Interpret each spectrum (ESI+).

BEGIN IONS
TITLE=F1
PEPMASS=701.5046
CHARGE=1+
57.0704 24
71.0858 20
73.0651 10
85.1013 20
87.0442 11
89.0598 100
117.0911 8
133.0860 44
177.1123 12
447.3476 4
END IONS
Likely formula C35H72O13 ([M+H]+, ion C35H73O13+). tR 277 s.
Peak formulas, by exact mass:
  57.0704: C4H9+
  71.0858: C5H11+
  73.0651: C4H9O+
  85.1013: C6H13+
  87.0442: C4H7O2+
  89.0598: C4H9O2+
  117.0911: C6H13O2+
  133.0860: C6H13O3+
  177.1123: C8H17O4+
Chance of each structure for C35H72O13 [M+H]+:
  CCCCCCCCCCCOCCOCCOCCOCCOCCOCCOCCOCCOCCOCCOCCOCCO: 48%
  something else: 52%

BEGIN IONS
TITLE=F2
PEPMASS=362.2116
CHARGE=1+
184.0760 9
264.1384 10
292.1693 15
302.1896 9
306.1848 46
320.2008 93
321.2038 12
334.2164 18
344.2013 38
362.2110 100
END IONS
The ion is C24H28NO2+. tR 264 s.
Peak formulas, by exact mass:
  184.0760: C12H10NO+
  264.1384: C18H18NO+ loss of C6H10O
  292.1693: C20H22NO+ loss of C4H6O
  302.1896: C22H24N+ loss of C2H4O2
  306.1848: C21H24NO+ loss of C3H4O
  320.2008: C22H26NO+ loss of C2H2O
  334.2164: C23H28NO+ loss of CO
  344.2013: C24H26NO+ loss of H2O
  362.2110: C24H28NO2+ (precursor)

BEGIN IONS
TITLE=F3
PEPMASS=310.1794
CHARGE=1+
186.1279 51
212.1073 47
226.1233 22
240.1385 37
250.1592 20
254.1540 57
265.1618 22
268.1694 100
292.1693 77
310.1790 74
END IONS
Ion formula probably C20H24NO2+. tR 230 s.
Peak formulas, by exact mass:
  186.1279: C13H16N+
  212.1073: C14H14NO+ loss of C6H10O
  226.1233: C15H16NO+ loss of C5H8O
  240.1385: C16H18NO+ loss of C4H6O
  250.1592: C18H20N+ loss of C2H4O2
  254.1540: C17H20NO+ loss of C3H4O
  268.1694: C18H22NO+ loss of C2H2O
  292.1693: C20H22NO+ loss of H2O
  310.1790: C20H24NO2+ (precursor)

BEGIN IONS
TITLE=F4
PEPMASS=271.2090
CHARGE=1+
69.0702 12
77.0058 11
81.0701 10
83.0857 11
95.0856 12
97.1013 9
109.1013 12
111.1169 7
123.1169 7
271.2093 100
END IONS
The ion is C16H31OS+. tR 271 s.
Peak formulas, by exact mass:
  69.0702: C5H9+
  77.0058: C2H5OS+
  81.0701: C6H9+
  83.0857: C6H11+
  95.0856: C7H11+
  97.1013: C7H13+
  109.1013: C8H13+
  111.1169: C8H15+
  123.1169: C9H15+
  271.2093: C16H31OS+ (precursor)

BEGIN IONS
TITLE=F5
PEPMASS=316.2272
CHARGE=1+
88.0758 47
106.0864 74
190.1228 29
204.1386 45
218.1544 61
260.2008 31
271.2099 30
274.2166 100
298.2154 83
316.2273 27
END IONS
The ion is C20H30NO2+. tR 259 s.
Peak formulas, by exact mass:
  190.1228: C12H16NO+
  204.1386: C13H18NO+
  218.1544: C14H20NO+ loss of C6H10O
  260.2008: C17H26NO+ loss of C3H4O
  274.2166: C18H28NO+ loss of C2H2O
  298.2154: C20H28NO+ loss of H2O
  316.2273: C20H30NO2+ (precursor)

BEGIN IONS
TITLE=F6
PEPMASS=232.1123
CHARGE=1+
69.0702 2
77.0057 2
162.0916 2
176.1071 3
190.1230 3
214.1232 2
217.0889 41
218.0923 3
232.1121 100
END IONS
Likely formula C17H13N ([M+H]+, ion C17H14N+). Class: Indoles and derivatives. tR 269 s.
Peak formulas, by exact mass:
  217.0889: C16H11N+•
  232.1121: C17H14N+ (precursor)

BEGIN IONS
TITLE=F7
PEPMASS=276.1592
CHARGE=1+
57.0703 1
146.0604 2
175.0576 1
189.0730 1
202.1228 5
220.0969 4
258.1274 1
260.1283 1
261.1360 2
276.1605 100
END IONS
Likely formula C16H21NO3 ([M+H]+, ion C16H22NO3+). tR 255 s.
Peak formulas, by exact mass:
  57.0703: C4H9+
  146.0604: C9H8NO+
  202.1228: C13H16NO+ loss of C3H6O2
  220.0969: C12H14NO3+ loss of C4H8
  260.1283: C15H18NO3+ loss of CH4
  261.1360: C15H19NO3+•
  276.1605: C16H22NO3+ (precursor)

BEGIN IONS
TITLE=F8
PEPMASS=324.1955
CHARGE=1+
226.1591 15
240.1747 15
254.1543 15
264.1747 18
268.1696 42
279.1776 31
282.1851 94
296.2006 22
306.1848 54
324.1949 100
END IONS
Ion formula probably C21H26NO2+. tR 237 s.
Peak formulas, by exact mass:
  226.1591: C16H20N+ loss of C5H6O2
  240.1747: C17H22N+ loss of C4H4O2
  254.1543: C17H20NO+ loss of C4H6O
  264.1747: C19H22N+ loss of C2H4O2
  268.1696: C18H22NO+ loss of C3H4O
  282.1851: C19H24NO+ loss of C2H2O
  296.2006: C20H26NO+ loss of CO
  306.1848: C21H24NO+ loss of H2O
  324.1949: C21H26NO2+ (precursor)

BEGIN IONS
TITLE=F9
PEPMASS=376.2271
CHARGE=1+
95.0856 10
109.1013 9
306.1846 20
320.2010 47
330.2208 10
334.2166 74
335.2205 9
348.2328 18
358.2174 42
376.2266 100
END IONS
The ion is C25H30NO2+. tR 276 s.
Peak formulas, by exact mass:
  95.0856: C7H11+
  109.1013: C8H13+
  306.1846: C21H24NO+ loss of C4H6O
  320.2010: C22H26NO+ loss of C3H4O
  330.2208: C24H28N+ loss of CH2O2
  334.2166: C23H28NO+ loss of C2H2O
  348.2328: C24H30NO+ loss of CO
  358.2174: C25H28NO+ loss of H2O
  376.2266: C25H30NO2+ (precursor)

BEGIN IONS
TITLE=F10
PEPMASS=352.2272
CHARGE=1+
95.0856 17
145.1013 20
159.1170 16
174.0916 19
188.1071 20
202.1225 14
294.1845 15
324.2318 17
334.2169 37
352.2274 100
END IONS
The ion is C23H30NO2+. tR 244 s.
Peak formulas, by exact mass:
  95.0856: C7H11+
  145.1013: C11H13+
  159.1170: C12H15+
  174.0916: C11H12NO+
  188.1071: C12H14NO+
  202.1225: C13H16NO+
  294.1845: C20H24NO+ loss of C3H6O
  324.2318: C22H30NO+ loss of CO
  334.2169: C23H28NO+ loss of H2O
  352.2274: C23H30NO2+ (precursor)

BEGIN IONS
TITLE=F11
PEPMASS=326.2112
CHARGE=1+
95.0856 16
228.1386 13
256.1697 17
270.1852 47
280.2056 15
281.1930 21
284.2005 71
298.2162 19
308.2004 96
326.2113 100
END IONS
The ion is C21H28NO2+. tR 247 s.
Peak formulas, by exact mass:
  95.0856: C7H11+
  228.1386: C15H18NO+ loss of C6H10O
  256.1697: C17H22NO+ loss of C4H6O
  270.1852: C18H24NO+ loss of C3H4O
  280.2056: C20H26N+ loss of CH2O2
  284.2005: C19H26NO+ loss of C2H2O
  298.2162: C20H28NO+ loss of CO
  308.2004: C21H26NO+ loss of H2O
  326.2113: C21H28NO2+ (precursor)

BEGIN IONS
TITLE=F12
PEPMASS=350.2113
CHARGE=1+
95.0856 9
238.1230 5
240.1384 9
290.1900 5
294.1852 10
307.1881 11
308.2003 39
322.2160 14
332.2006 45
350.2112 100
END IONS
The ion is C23H28NO2+. tR 247 s.
Peak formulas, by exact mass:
  95.0856: C7H11+
  238.1230: C16H16NO+
  240.1384: C16H18NO+
  290.1900: C21H24N+ loss of C2H4O2
  294.1852: C20H24NO+ loss of C3H4O
  308.2003: C21H26NO+ loss of C2H2O
  322.2160: C22H28NO+ loss of CO
  332.2006: C23H26NO+ loss of H2O
  350.2112: C23H28NO2+ (precursor)

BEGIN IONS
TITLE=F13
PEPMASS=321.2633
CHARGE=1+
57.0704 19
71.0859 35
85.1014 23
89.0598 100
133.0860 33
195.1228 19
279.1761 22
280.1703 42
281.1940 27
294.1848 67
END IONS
Likely formula C17H36O5 ([M+H]+, ion C17H37O5+). Class: Organooxygen compounds. tR 248 s.
Peak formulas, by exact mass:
  57.0704: C4H9+
  71.0859: C5H11+
  85.1014: C6H13+
  195.1228: C8H19O5+
Chance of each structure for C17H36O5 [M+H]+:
  2-[2-[2-(2-nonoxyethoxy)ethoxy]ethoxy]ethanol, CCCCCCCCCOCCOCCOCCOCCO: 10%
  something else: 90%

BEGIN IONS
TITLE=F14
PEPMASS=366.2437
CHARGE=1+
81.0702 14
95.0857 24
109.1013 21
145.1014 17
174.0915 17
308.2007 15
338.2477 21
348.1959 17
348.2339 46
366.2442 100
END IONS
Ion formula probably C24H32NO2+. tR 258 s.
Peak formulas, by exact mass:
  81.0702: C6H9+
  95.0857: C7H11+
  109.1013: C8H13+
  145.1014: C11H13+
  174.0915: C11H12NO+
  308.2007: C21H26NO+ loss of C3H6O
  338.2477: C23H32NO+ loss of CO
  348.2339: C24H30NO+ loss of H2O
  366.2442: C24H32NO2+ (precursor)

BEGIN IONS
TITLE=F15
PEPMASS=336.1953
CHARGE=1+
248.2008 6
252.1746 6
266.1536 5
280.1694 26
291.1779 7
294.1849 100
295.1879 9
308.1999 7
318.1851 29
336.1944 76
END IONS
Ion formula probably C22H26NO2+. tR 238 s.
Peak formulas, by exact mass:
  252.1746: C18H22N+ loss of C4H4O2
  266.1536: C18H20NO+ loss of C4H6O
  280.1694: C19H22NO+ loss of C3H4O
  294.1849: C20H24NO+ loss of C2H2O
  308.1999: C21H26NO+ loss of CO
  318.1851: C22H24NO+ loss of H2O
  336.1944: C22H26NO2+ (precursor)

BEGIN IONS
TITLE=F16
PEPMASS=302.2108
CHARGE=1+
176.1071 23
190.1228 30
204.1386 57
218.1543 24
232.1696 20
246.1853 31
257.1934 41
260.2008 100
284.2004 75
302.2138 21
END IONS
Ion formula probably C19H28NO2+. tR 245 s.
Peak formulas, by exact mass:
  176.1071: C11H14NO+
  190.1228: C12H16NO+
  204.1386: C13H18NO+ loss of C6H10O
  218.1543: C14H20NO+ loss of C5H8O
  232.1696: C15H22NO+ loss of C4H6O
  246.1853: C16H24NO+ loss of C3H4O
  260.2008: C17H26NO+ loss of C2H2O
  284.2004: C19H26NO+ loss of H2O
  302.2138: C19H28NO2+ (precursor)

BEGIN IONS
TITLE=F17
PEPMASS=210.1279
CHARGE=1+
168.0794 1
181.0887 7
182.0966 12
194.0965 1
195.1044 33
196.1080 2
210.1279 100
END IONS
Likely formula C15H15N ([M+H]+, ion C15H16N+). tR 272 s.
Peak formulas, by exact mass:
  181.0887: C13H11N+•
  182.0966: C13H12N+ loss of C2H4
  195.1044: C14H13N+•
  210.1279: C15H16N+ (precursor)

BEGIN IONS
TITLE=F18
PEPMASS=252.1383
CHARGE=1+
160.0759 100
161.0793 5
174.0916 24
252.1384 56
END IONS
The ion is C17H18NO+. tR 240 s.
Peak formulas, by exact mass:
  160.0759: C10H10NO+ loss of C7H8
  174.0916: C11H12NO+ loss of C6H6
  252.1384: C17H18NO+ (precursor)

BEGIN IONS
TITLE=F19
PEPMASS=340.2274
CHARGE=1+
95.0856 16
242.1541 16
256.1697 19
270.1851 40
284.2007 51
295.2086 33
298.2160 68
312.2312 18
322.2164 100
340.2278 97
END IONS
The ion is C22H30NO2+. tR 265 s.
Peak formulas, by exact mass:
  95.0856: C7H11+
  242.1541: C16H20NO+ loss of C6H10O
  256.1697: C17H22NO+ loss of C5H8O
  270.1851: C18H24NO+ loss of C4H6O
  284.2007: C19H26NO+ loss of C3H4O
  298.2160: C20H28NO+ loss of C2H2O
  312.2312: C21H30NO+ loss of CO
  322.2164: C22H28NO+ loss of H2O
  340.2278: C22H30NO2+ (precursor)

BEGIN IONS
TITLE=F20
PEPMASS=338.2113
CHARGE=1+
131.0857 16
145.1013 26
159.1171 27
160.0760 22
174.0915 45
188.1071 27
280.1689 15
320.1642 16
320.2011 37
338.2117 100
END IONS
Ion formula probably C22H28NO2+. tR 227 s.
Peak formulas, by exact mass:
  131.0857: C10H11+
  145.1013: C11H13+
  159.1171: C12H15+
  160.0760: C10H10NO+
  174.0915: C11H12NO+
  188.1071: C12H14NO+
  280.1689: C19H22NO+ loss of C3H6O
  320.2011: C22H26NO+ loss of H2O
  338.2117: C22H28NO2+ (precursor)

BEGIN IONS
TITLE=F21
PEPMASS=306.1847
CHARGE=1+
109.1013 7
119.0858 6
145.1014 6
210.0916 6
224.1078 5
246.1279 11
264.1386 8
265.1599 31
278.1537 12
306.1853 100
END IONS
Ion formula probably C21H24NO+. Another ion of the same compound would help confirm this. tR 245 s.
Peak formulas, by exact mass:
  109.1013: C8H13+
  119.0858: C9H11+
  145.1014: C11H13+
  210.0916: C14H12NO+ loss of C7H12
  224.1078: C15H14NO+ loss of C6H10
  246.1279: C18H16N+ loss of C3H8O
  264.1386: C18H18NO+ loss of C3H6
  265.1599: C19H21O+ loss of C2H3N
  278.1537: C19H20NO+ loss of C2H4
  306.1853: C21H24NO+ (precursor)

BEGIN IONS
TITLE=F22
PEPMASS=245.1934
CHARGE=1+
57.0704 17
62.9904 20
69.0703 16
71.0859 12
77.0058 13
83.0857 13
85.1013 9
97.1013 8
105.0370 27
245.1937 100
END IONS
Ion formula probably C14H29OS+. tR 247 s.
Peak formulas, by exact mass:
  57.0704: C4H9+
  62.9904: CH3OS+
  69.0703: C5H9+
  71.0859: C5H11+
  77.0058: C2H5OS+
  83.0857: C6H11+
  85.1013: C6H13+
  97.1013: C7H13+
  105.0370: C4H9OS+
  245.1937: C14H29OS+ (precursor)

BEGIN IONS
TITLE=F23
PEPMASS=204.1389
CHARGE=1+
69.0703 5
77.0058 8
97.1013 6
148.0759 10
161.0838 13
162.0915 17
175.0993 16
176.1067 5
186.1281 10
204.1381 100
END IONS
The ion is C13H18NO+. tR 239 s.
Peak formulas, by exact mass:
  69.0703: C5H9+
  97.1013: C7H13+
  148.0759: C9H10NO+ loss of C4H8
  161.0838: C10H11NO+•
  162.0915: C10H12NO+ loss of C3H6
  175.0993: C11H13NO+•
  176.1067: C11H14NO+ loss of C2H4
  186.1281: C13H16N+ loss of H2O
  204.1381: C13H18NO+ (precursor)

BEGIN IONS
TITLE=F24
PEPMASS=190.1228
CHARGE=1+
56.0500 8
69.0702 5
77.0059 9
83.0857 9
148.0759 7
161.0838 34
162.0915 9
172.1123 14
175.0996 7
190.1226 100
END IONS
The ion is C12H16NO+. tR 240 s.
Peak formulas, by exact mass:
  56.0500: C3H6N+
  69.0702: C5H9+
  83.0857: C6H11+
  148.0759: C9H10NO+ loss of C3H6
  161.0838: C10H11NO+•
  162.0915: C10H12NO+ loss of C2H4
  172.1123: C12H14N+ loss of H2O
  175.0996: C11H13NO+•
  190.1226: C12H16NO+ (precursor)

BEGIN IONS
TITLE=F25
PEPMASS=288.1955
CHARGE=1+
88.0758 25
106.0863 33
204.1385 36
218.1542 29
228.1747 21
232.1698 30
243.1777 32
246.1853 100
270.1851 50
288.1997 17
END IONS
Ion formula probably C18H26NO2+. Another ion of the same compound would help confirm this. tR 229 s.
Peak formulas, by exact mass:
  88.0758: C4H10NO+
  106.0863: C4H12NO2+
  204.1385: C13H18NO+ loss of C5H8O
  218.1542: C14H20NO+ loss of C4H6O
  228.1747: C16H22N+ loss of C2H4O2
  232.1698: C15H22NO+ loss of C3H4O
  246.1853: C16H24NO+ loss of C2H2O
  270.1851: C18H24NO+ loss of H2O

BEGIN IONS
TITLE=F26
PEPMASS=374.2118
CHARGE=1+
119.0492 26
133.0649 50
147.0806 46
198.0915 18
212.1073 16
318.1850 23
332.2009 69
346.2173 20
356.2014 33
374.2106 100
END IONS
Ion formula probably C25H28NO2+. tR 264 s.
Peak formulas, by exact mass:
  119.0492: C8H7O+
  133.0649: C9H9O+
  147.0806: C10H11O+
  198.0915: C13H12NO+
  212.1073: C14H14NO+
  318.1850: C22H24NO+ loss of C3H4O
  332.2009: C23H26NO+ loss of C2H2O
  346.2173: C24H28NO+ loss of CO
  356.2014: C25H26NO+ loss of H2O
  374.2106: C25H28NO2+ (precursor)

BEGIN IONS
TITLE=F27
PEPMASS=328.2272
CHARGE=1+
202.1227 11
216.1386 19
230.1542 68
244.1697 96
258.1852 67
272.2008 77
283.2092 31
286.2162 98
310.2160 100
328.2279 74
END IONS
The ion is C21H30NO2+. tR 258 s.
Peak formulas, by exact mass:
  202.1227: C13H16NO+
  216.1386: C14H18NO+
  230.1542: C15H20NO+ loss of C6H10O
  244.1697: C16H22NO+ loss of C5H8O
  258.1852: C17H24NO+ loss of C4H6O
  272.2008: C18H26NO+ loss of C3H4O
  286.2162: C19H28NO+ loss of C2H2O
  310.2160: C21H28NO+ loss of H2O
  328.2279: C21H30NO2+ (precursor)

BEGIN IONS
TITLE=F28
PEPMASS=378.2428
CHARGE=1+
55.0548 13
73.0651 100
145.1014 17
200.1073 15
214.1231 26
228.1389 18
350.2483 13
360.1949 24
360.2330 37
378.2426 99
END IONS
Ion formula probably C25H32NO2+. tR 256 s.
Peak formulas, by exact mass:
  55.0548: C4H7+
  73.0651: C4H9O+
  145.1014: C11H13+
  200.1073: C13H14NO+
  214.1231: C14H16NO+
  228.1389: C15H18NO+
  350.2483: C24H32NO+ loss of CO
  360.2330: C25H30NO+ loss of H2O
  378.2426: C25H32NO2+ (precursor)

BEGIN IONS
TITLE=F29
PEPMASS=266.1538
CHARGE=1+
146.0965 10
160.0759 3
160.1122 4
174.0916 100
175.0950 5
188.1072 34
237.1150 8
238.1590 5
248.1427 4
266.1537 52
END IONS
The ion is C18H20NO+. tR 251 s.
Peak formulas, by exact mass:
  146.0965: C10H12N+
  160.1122: C11H14N+
  174.0916: C11H12NO+ loss of C7H8
  188.1072: C12H14NO+ loss of C6H6
  238.1590: C17H20N+ loss of CO
  248.1427: C18H18N+ loss of H2O
  266.1537: C18H20NO+ (precursor)

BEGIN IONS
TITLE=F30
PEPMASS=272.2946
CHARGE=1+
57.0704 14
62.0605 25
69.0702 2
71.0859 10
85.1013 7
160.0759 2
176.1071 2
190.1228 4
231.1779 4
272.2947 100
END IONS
Likely formula C17H37NO ([M+H]+, ion C17H38NO+). tR 247 s.
Peak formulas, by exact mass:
  57.0704: C4H9+
  62.0605: C2H8NO+
  69.0702: C5H9+
  71.0859: C5H11+
  85.1013: C6H13+
  272.2947: C17H38NO+ (precursor)
Chance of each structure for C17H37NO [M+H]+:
  CCCCCCCCCCCCCC(C)NCCO (in silico): 12%
  2-pentadecoxyethanamine, CCCCCCCCCCCCCCCOCCN: 10%
  something else: 78%

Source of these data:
Source given for the study: environmental samples
MS platform: Q Exactive
Preparation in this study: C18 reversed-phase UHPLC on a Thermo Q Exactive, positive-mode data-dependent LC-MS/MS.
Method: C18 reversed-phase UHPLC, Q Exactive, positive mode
Dataset: EMP 500 Metabolomics
Repository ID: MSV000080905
